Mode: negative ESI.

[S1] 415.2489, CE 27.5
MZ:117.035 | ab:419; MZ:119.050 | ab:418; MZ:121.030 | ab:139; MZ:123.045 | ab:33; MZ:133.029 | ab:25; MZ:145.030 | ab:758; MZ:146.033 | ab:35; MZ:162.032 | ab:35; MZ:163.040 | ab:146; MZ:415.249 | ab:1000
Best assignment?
Likely formula C25H36O5 ([M-H]-, ion C25H35O5-).
Peak assignments: 117.035: C8H5O- | 119.050: C8H7O- | 121.030: C7H5O2- | 123.045: C7H7O2- | 145.030: C9H5O2- | 163.040: C9H7O3- | 415.249: precursor

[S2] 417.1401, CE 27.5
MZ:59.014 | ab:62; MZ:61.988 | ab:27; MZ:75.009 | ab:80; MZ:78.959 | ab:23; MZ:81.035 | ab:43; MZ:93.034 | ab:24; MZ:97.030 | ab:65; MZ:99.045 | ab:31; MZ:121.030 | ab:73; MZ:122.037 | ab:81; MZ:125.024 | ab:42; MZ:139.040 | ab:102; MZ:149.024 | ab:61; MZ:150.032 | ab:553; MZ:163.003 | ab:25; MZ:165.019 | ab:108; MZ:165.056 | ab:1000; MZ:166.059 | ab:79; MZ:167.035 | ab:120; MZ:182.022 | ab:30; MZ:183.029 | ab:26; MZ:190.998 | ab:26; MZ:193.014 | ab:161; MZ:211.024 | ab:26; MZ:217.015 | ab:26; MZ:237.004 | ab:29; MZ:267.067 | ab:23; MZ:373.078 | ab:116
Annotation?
Ion formula C18H25O11-; adduct and structure open.
Peak assignments: 59.014: C2H3O2- | 75.009: C2H3O3- | 81.035: C5H5O- | 97.030: C5H5O2- | 121.030: C7H5O2- | 125.024: C6H5O3- | 139.040: C7H7O3- | 149.024: C8H5O3- | 150.032: C8H6O3-• | 165.019: C8H5O4- | 165.056: C9H9O3- | 167.035: C8H7O4- | 193.014: C9H5O5- | 373.078: C15H17O11- (C3H8 lost)

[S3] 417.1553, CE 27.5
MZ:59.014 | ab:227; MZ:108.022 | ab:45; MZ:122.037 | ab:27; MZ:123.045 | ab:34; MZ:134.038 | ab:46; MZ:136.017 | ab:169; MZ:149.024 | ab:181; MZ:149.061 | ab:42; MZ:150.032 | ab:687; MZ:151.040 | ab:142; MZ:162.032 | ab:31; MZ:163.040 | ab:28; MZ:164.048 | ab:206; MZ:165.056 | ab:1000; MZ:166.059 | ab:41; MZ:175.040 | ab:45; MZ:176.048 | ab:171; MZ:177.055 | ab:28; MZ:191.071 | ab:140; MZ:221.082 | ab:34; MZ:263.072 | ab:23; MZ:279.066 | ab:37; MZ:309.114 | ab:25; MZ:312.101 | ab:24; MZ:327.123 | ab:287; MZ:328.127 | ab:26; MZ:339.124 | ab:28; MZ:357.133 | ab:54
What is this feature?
Likely formula C22H26O8 ([M-H]-, ion C22H25O8-).
Peak assignments: 59.014: C2H3O2- | 136.017: C7H4O3-• | 149.024: C8H5O3- | 149.061: C9H9O2- | 150.032: C8H6O3-• | 151.040: C8H7O3- | 164.048: C9H8O3-• | 165.056: C9H9O3- | 175.040: C10H7O3- | 176.048: C10H8O3-• | 191.071: C11H11O3-

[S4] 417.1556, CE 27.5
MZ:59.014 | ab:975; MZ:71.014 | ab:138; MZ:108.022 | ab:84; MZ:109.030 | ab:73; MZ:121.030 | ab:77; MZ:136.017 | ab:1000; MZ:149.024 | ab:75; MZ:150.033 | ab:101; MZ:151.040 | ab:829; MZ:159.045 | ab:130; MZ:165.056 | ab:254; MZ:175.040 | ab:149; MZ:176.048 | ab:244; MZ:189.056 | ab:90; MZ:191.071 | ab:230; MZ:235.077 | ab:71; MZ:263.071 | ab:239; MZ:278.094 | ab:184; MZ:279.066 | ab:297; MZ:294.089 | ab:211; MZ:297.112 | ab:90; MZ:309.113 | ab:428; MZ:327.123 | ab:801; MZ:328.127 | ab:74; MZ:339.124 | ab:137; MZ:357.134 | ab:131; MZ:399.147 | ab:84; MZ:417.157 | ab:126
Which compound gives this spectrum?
Ion formula C22H25O8-; adduct and structure open.
Peak assignments: 59.014: C2H3O2- | 71.014: C3H3O2- | 109.030: C6H5O2- | 121.030: C7H5O2- | 136.017: C7H4O3-• | 149.024: C8H5O3- | 150.033: C8H6O3-• | 151.040: C8H7O3- | 159.045: C10H7O2- | 165.056: C9H9O3- | 175.040: C10H7O3- | 176.048: C10H8O3-• | 189.056: C11H9O3- | 191.071: C11H11O3- | 235.077: C16H11O2- | 339.124: C20H19O5- (C2H6O3 lost) | 357.134: C20H21O6- (C2H4O2 lost) | 417.157: precursor

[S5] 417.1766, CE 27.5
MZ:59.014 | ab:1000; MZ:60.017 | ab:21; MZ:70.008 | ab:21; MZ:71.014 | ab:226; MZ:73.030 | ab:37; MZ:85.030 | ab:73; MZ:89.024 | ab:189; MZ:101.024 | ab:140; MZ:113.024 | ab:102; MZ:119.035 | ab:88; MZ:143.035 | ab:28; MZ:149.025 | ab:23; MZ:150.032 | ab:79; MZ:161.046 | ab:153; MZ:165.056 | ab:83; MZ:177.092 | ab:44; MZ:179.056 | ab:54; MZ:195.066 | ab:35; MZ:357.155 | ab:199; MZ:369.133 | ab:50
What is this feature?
Ion formula C19H29O10-; adduct and structure open.
Peak assignments: 59.014: C2H3O2- | 71.014: C3H3O2- | 85.030: C4H5O2- | 89.024: C3H5O3- | 101.024: C4H5O3- | 113.024: C5H5O3- | 119.035: C4H7O4- | 161.046: C6H9O5- | 165.056: C9H9O3- | 177.092: C11H13O2- | 179.056: C6H11O6- | 357.155: C17H25O8- (C2H4O2 lost)

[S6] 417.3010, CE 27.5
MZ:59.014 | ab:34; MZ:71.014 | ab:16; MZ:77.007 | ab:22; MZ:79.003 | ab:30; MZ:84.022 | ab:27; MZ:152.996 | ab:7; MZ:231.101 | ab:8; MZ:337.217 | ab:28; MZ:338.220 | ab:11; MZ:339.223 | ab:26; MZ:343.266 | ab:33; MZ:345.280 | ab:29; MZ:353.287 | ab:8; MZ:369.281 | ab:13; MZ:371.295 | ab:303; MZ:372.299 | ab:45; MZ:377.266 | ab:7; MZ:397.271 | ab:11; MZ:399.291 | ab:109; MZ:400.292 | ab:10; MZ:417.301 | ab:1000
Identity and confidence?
Ion formula C26H41O4-; adduct and structure open.
Peak assignments: 59.014: C2H3O2- | 71.014: C3H3O2- | 337.217: C23H29O2- (C3H12O2 lost) | 343.266: C23H35O2- (C3H6O2 lost) | 345.280: C23H37O2- (C3H4O2 lost) | 369.281: C25H37O2- (CH4O2 lost) | 371.295: C25H39O2- (CH2O2 lost) | 399.291: C26H39O3- (H2O lost) | 417.301: precursor

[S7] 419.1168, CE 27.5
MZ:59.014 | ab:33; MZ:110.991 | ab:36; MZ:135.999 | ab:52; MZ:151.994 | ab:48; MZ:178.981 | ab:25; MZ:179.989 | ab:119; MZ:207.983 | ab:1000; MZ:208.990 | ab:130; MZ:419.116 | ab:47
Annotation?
No annotation.

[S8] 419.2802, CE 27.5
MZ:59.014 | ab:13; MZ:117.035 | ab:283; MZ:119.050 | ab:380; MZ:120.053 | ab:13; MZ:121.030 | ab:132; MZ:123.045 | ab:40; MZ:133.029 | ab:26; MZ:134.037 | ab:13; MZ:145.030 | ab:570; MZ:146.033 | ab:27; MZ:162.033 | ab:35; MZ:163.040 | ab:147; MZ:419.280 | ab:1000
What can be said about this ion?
Likely formula C25H40O5 ([M-H]-, ion C25H39O5-).
Peak assignments: 117.035: C8H5O- | 119.050: C8H7O- | 121.030: C7H5O2- | 123.045: C7H7O2- | 133.029: C8H5O2- | 145.030: C9H5O2- | 163.040: C9H7O3- | 419.280: precursor
Ranked candidates for C25H40O5 [M-H]-: O=C(C=Cc1ccc(O)cc1)OC(CCCCCCO)CCCCCCCCCO (0.18) | not listed (0.82)

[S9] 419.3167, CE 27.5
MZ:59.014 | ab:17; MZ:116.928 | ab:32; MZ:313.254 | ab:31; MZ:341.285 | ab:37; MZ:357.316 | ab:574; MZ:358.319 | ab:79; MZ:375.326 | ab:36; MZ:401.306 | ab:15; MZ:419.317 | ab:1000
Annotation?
Likely formula C26H44O4 ([M-H]-, ion C26H43O4-). Class: Prenol lipids.
Peak assignments: 313.254: C22H33O- | 341.285: C24H37O- (C2H6O3 lost) | 357.316: C25H41O- (CH2O3 lost) | 419.317: precursor

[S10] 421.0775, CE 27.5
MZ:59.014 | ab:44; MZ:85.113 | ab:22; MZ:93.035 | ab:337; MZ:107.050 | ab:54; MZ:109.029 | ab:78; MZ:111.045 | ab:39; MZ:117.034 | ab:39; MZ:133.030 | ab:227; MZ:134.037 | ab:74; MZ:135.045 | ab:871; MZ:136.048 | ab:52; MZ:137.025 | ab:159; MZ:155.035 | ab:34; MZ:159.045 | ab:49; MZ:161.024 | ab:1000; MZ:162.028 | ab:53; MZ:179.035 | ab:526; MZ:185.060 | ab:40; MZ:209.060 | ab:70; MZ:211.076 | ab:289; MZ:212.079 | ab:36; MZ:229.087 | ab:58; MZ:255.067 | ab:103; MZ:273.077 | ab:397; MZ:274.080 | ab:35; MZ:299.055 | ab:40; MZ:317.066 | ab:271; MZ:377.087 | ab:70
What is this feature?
Likely formula C19H18O11 ([M-H]-, ion C19H17O11-).
Peak assignments: 59.014: C2H3O2- | 93.035: C6H5O- | 107.050: C7H7O- | 109.029: C6H5O2- | 133.030: C8H5O2- | 135.045: C8H7O2- | 137.025: C7H5O3- | 159.045: C10H7O2- | 161.024: C9H5O3- | 179.035: C9H7O4- | 211.076: C14H11O2- | 229.087: C14H13O3- | 255.067: C15H11O4- | 273.077: C15H13O5-

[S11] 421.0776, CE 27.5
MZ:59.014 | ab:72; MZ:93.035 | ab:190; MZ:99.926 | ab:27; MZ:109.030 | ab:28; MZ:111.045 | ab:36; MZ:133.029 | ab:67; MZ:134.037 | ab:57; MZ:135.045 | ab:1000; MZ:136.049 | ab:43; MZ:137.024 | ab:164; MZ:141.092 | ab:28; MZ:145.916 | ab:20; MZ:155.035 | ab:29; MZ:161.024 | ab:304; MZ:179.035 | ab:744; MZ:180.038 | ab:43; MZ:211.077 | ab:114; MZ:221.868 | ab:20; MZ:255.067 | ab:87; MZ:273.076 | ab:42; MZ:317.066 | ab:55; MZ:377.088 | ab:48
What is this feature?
Likely formula C19H18O11 ([M-H]-, ion C19H17O11-).
Peak assignments: 59.014: C2H3O2- | 93.035: C6H5O- | 133.029: C8H5O2- | 135.045: C8H7O2- | 137.024: C7H5O3- | 161.024: C9H5O3- | 179.035: C9H7O4- | 211.077: C14H11O2- | 255.067: C15H11O4- | 377.088: C18H17O9- (CO2 lost)

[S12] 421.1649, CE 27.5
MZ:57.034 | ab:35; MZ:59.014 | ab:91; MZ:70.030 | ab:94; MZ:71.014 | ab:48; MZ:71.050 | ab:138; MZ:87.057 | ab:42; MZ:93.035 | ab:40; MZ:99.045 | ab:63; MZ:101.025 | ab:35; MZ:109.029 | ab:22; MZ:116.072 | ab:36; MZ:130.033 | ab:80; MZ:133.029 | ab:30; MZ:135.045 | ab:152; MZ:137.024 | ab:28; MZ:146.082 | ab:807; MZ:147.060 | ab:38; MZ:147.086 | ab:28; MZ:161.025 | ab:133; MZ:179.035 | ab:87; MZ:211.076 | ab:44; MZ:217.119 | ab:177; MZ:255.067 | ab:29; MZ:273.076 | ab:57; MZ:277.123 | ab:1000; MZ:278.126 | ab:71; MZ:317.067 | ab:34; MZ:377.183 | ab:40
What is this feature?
Likely formula C17H30N2O8S ([M-H]-, ion C17H29N2O8S-).
Peak assignments: 59.014: C2H3O2- | 70.030: C3H4NO- | 71.014: C3H3O2- | 71.050: C4H7O- | 87.057: C3H7N2O- | 93.035: C6H5O- | 99.045: C5H7O2- | 130.033: C5H8NOS- | 135.045: C8H7O2- | 146.082: C6H12NO3- | 161.025: C9H5O3- | 179.035: C9H7O4- | 217.119: C9H17N2O4- | 273.076: C7H17N2O7S- | 277.123: C11H21N2O4S-
Ranked candidates for C17H30N2O8S [M-H]-: COC(=O)CC(SCCNC(=O)CCNC(=O)C(O)C(C)(C)CO)C(=O)OC (0.08) | CC(C)(CO)C(O)C(=O)NCCC(=O)NCCSC(=O)CC(O)CCC(=O)O (0.04) | not listed (0.88)

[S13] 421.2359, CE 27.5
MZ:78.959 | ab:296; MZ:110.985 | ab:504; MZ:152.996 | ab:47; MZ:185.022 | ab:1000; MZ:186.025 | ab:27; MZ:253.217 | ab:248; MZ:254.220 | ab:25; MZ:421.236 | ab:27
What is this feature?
Likely formula C20H39O7P ([M-H]-, ion C20H38O7P-). Class: Glycerophospholipids.
Peak assignments: 78.959: O3P- | 110.985: CH4O4P- | 152.996: C3H6O5P- | 185.022: C4H10O6P- | 253.217: C16H29O2- | 421.236: precursor
Ranked candidates for C20H39O7P [M-H]-: CCCCCCC=CCCCCCCCC(=O)OCC(O)COP(=O)(O)OC (in silico) (0.17) | not listed (0.83)

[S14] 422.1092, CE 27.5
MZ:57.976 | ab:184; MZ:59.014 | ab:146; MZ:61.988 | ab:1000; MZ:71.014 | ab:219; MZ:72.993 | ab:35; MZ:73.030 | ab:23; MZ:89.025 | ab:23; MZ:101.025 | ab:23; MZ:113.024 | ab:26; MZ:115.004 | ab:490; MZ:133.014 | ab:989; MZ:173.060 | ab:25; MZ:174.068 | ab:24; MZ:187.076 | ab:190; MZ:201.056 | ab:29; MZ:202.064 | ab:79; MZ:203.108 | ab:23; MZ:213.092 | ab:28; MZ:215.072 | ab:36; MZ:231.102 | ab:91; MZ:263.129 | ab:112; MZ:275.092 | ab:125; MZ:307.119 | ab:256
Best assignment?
Precursor ion composition C19H20NO10-; no structure assigned.
Peak assignments: 59.014: C2H3O2- | 71.014: C3H3O2- | 115.004: C4H3O4- | 133.014: C4H5O5- | 187.076: C12H11O2- | 231.102: C14H15O3- | 275.092: C15H15O5- | 307.119: C16H19O6-

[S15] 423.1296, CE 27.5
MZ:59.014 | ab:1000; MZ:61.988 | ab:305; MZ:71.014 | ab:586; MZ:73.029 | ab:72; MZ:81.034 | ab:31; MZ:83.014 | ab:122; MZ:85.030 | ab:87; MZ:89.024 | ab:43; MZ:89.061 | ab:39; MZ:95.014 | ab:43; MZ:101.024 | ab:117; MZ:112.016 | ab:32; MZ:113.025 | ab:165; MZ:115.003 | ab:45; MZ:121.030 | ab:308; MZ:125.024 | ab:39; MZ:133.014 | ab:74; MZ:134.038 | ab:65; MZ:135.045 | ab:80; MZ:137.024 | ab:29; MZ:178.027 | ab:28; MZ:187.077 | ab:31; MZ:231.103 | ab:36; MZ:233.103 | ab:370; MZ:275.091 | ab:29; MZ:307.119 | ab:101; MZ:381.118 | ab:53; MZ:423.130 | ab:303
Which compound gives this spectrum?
Ion formula C20H23O10-; adduct and structure open.
Peak assignments: 59.014: C2H3O2- | 71.014: C3H3O2- | 73.029: C3H5O2- | 83.014: C4H3O2- | 85.030: C4H5O2- | 89.024: C3H5O3- | 95.014: C5H3O2- | 101.024: C4H5O3- | 113.025: C5H5O3- | 115.003: C4H3O4- | 121.030: C7H5O2- | 133.014: C4H5O5- | 135.045: C8H7O2- | 233.103: C10H17O6- | 307.119: C16H19O6- | 423.130: precursor

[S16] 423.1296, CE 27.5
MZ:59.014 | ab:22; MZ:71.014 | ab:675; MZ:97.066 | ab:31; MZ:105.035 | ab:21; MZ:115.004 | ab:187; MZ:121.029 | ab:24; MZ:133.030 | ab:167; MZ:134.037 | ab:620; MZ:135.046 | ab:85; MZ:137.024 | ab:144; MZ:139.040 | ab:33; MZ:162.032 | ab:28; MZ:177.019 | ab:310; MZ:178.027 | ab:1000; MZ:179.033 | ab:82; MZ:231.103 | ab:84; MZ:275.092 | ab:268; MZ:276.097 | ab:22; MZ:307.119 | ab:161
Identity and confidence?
Likely formula C20H24O10 ([M-H]-, ion C20H23O10-).
Peak assignments: 71.014: C3H3O2- | 115.004: C4H3O4- | 133.030: C8H5O2- | 134.037: C8H6O2-• | 135.046: C8H7O2- | 137.024: C7H5O3- | 177.019: C9H5O4- | 178.027: C9H6O4-• | 231.103: C14H15O3- | 275.092: C15H15O5- | 307.119: C16H19O6-

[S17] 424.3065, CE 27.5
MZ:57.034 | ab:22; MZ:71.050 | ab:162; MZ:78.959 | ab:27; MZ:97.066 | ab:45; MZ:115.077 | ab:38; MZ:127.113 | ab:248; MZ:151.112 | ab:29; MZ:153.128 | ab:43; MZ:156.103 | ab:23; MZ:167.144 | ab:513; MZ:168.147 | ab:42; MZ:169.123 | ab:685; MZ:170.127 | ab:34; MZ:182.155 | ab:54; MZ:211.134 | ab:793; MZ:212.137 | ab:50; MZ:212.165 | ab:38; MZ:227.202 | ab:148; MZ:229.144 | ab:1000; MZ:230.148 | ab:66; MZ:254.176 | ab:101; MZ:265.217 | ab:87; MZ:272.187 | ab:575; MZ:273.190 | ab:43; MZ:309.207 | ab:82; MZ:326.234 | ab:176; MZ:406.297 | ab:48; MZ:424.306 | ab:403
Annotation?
Likely formula C24H43NO5 ([M-H]-, ion C24H42NO5-). Class: Fatty Acyls.
Peak assignments: 71.050: C4H7O- | 97.066: C6H9O- | 127.113: C8H15O- | 153.128: C10H17O- | 167.144: C11H19O- | 169.123: C10H17O2- | 182.155: C11H20NO- | 211.134: C12H19O3- | 227.202: C14H27O2- | 229.144: C12H21O4- | 265.217: C17H29O2- | 272.187: C14H26NO4- | 309.207: C18H29O4- | 326.234: C18H32NO4- (C6H10O lost) | 406.297: C24H40NO4- (H2O lost) | 424.306: precursor

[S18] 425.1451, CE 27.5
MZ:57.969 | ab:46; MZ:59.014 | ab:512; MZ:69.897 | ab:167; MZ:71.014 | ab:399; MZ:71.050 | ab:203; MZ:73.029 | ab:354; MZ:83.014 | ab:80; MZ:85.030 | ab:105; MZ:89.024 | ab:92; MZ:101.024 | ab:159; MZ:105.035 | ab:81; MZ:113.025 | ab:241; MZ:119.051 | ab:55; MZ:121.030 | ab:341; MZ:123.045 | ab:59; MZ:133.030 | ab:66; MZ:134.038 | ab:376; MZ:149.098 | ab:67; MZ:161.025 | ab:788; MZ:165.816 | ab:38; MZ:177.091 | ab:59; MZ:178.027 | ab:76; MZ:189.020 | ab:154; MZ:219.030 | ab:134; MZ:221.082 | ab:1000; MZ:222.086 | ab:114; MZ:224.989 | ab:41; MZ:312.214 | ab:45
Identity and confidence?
Likely formula C20H26O10 ([M-H]-, ion C20H25O10-).
Peak assignments: 59.014: C2H3O2- | 71.014: C3H3O2- | 71.050: C4H7O- | 73.029: C3H5O2- | 83.014: C4H3O2- | 85.030: C4H5O2- | 89.024: C3H5O3- | 101.024: C4H5O3- | 105.035: C7H5O- | 113.025: C5H5O3- | 119.051: C8H7O- | 121.030: C7H5O2- | 123.045: C7H7O2- | 133.030: C8H5O2- | 134.038: C8H6O2-• | 149.098: C10H13O- | 161.025: C9H5O3- | 219.030: C11H7O5- | 221.082: C12H13O4- | 224.989: C5H5O10-

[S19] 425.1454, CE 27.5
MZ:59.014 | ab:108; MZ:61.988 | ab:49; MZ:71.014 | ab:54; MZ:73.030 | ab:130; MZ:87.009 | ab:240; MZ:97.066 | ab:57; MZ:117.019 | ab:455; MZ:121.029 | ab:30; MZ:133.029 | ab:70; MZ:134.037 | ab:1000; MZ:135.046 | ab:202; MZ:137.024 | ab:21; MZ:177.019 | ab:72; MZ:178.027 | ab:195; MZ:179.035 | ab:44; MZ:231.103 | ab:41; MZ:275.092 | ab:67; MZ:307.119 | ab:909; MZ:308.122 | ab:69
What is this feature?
Ion formula C20H25O10-; adduct and structure open.
Peak assignments: 59.014: C2H3O2- | 71.014: C3H3O2- | 73.030: C3H5O2- | 87.009: C3H3O3- | 97.066: C6H9O- | 117.019: C4H5O4- | 133.029: C8H5O2- | 134.037: C8H6O2-• | 135.046: C8H7O2- | 177.019: C9H5O4- | 178.027: C9H6O4-• | 179.035: C9H7O4- | 231.103: C14H15O3- | 307.119: C16H19O6-

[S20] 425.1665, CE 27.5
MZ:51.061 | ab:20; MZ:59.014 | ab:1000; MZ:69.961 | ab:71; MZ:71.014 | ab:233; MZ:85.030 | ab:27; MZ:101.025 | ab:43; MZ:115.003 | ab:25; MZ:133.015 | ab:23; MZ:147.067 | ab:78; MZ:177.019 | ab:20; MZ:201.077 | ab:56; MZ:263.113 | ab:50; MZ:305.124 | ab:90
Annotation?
Ion formula C17H29O12-; adduct and structure open.
Peak assignments: 59.014: C2H3O2- | 71.014: C3H3O2- | 101.025: C4H5O3- | 147.067: C6H11O4- | 201.077: C9H13O5- | 305.124: C13H21O8-

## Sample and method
Study organism: Adiantum capillus-veneris
Mass spectrometer: Q Exactive
Study: Reference metabolome of Adiantum capillus-veneris, several tissues, redundant spectra removed
